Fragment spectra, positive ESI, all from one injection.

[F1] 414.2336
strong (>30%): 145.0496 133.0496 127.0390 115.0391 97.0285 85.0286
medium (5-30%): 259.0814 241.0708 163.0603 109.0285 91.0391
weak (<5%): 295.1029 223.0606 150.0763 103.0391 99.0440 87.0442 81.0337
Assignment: Likely formula C17H32O10 ([M+NH4]+, ion C17H36NO10+). Likely class: Fatty Acyls. RT = 2.4 min.
Assigned peaks: 223.0606: C11H11O5+ | 163.0603: C6H11O5+ | 145.0496: C6H9O4+ | 133.0496: C5H9O4+ | 127.0390: C6H7O3+ | 115.0391: C5H7O3+ | 109.0285: C6H5O2+ | 97.0285: C5H5O2+ | 91.0391: C3H7O3+ | 85.0286: C4H5O2+
Ranked candidates for C17H32O10 [M+NH4]+: hexyl 6-O-pentopyranosylhexopyranoside, CCCCCCOC1OC(COC2OCC(O)C(O)C2O)C(O)C(O)C1O 0.42 | 1-Hexanol arabinosylglucoside, CCCCCCOC1OC(COC2OC(CO)C(O)C2O)C(O)C(O)C1O 0.09 | none of these 0.49

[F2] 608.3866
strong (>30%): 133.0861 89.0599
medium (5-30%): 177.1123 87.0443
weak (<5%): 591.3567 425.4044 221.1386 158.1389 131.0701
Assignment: Tentative: HO-PEG13-OH (C26H54O14, [M+NH4]+), OCCOCCOCCOCCOCCOCCOCCOCCOCCOCCOCCOCCOCCO, or a close isomer. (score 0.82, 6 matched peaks). RT = 2.4 min.
Assigned peaks: 221.1386: C10H21O5+ | 177.1123: C8H17O4+ | 133.0861: C6H13O3+ | 89.0599: C4H9O2+ | 87.0443: C4H7O2+

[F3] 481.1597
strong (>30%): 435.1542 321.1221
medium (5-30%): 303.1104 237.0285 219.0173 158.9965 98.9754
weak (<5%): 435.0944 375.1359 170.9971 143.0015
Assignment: Unassigned. RT = 2.5 min

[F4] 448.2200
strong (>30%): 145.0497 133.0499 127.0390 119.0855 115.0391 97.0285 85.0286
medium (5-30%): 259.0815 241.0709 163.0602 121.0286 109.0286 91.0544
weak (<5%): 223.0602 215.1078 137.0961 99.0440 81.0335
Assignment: Likely formula C20H30O10 ([M+NH4]+, ion C20H34NO10+). RT = 2.5 min.
Assigned peaks: 259.0815: C11H15O7+ | 241.0709: C11H13O6+ | 223.0602: C11H11O5+ | 215.1078: C14H15O2+ | 163.0602: C6H11O5+ | 145.0497: C6H9O4+ | 133.0499: C5H9O4+ | 127.0390: C6H7O3+ | 121.0286: C7H5O2+ | 119.0855: C9H11+ | 115.0391: C5H7O3+ | 109.0286: C6H5O2+ | 97.0285: C5H5O2+ | 91.0544: C7H7+ | 85.0286: C4H5O2+ | 81.0335: C5H5O+
Ranked candidates for C20H30O10 [M+NH4]+: CC(COC1OC(COC2OCC(O)C(O)C2O)C(O)C(O)C1O)c1ccccc1 (in silico) 0.09 | OC1COC(OCC2OC(OCCCc3ccccc3)C(O)C(O)C2O)C(O)C1O (in silico) 0.03 | none of these 0.88

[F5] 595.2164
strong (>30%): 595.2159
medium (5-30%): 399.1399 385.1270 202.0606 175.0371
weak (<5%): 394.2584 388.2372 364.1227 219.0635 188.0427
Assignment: Likely formula C30H36O11 ([M+Na]+, ion C30H36NaO11+). RT = 2.5 min.
Assigned peaks: 595.2159: C30H36NaO11+ precursor | 388.2372: C25H33NaO2+• | 385.1270: C19H22NaO7+ | 219.0635: C10H12NaO4+ | 202.0606: C10H11NaO3+• | 175.0371: C8H8NaO3+
Ranked candidates for C30H36O11 [M+Na]+: COc1cc(C(O)C(CO)Oc2ccc(C(O)C(CO)Oc3ccc(C=CCO)cc3OC)cc2OC)ccc1O (in silico) 0.13 | COc1cc(C(O)C(CO)Oc2c(OC)cc(C3Oc4c(O)cc(CCCO)cc4C3CO)cc2OC)ccc1O (in silico) 0.06 | COc1cc(C(O)C(CO)Oc2ccc(C3OC(c4ccc(O)c(OC)c4)C(CO)C3CO)cc2OC)ccc1O 0.03 | COc1ccc(C(O)C(CO)Oc2c(OC)cc(C3Oc4c(O)cc(CCCO)cc4C3CO)cc2OC)cc1O 0.03 | none of these 0.75

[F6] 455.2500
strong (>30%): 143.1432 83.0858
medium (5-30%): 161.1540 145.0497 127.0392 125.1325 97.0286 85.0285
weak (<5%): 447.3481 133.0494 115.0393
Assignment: Composition C20H39O11+; not identified further. RT = 2.6 min.
Assigned peaks: 161.1540: C9H21O2+ | 145.0497: C6H9O4+ | 143.1432: C9H19O+ | 127.0392: C6H7O3+ | 125.1325: C9H17+ | 97.0286: C5H5O2+ | 85.0285: C4H5O2+ | 83.0858: C6H11+

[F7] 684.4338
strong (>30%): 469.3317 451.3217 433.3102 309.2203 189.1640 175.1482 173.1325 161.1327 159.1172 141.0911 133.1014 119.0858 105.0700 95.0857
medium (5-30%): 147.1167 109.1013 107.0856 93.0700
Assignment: Likely formula C36H58O11 ([M+NH4]+, ion C36H62NO11+). RT = 2.6 min.
Assigned peaks: 189.1640: C14H21+ | 175.1482: C13H19+ | 173.1325: C13H17+ | 161.1327: C12H17+ | 159.1172: C12H15+ | 147.1167: C11H15+ | 141.0911: C8H13O2+ | 133.1014: C10H13+ | 119.0858: C9H11+ | 109.1013: C8H13+ | 107.0856: C8H11+ | 105.0700: C8H9+ | 95.0857: C7H11+ | 93.0700: C7H9+

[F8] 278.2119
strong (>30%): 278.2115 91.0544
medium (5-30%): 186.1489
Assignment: Likely formula C17H27NO2 ([M+H]+, ion C17H28NO2+). Likely class: Benzene and substituted derivatives. RT = 2.6 min.
Assigned peaks: 278.2115: C17H28NO2+ precursor | 186.1489: C10H20NO2+ (loss of C7H8) | 91.0544: C7H7+

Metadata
Species: Cucumis melo
Mass spectrometer: Q Exactive
This injection: time: 5 days; material: root, middle section
Title: bacterized roots
Tags: Bacterized melon roots
Repository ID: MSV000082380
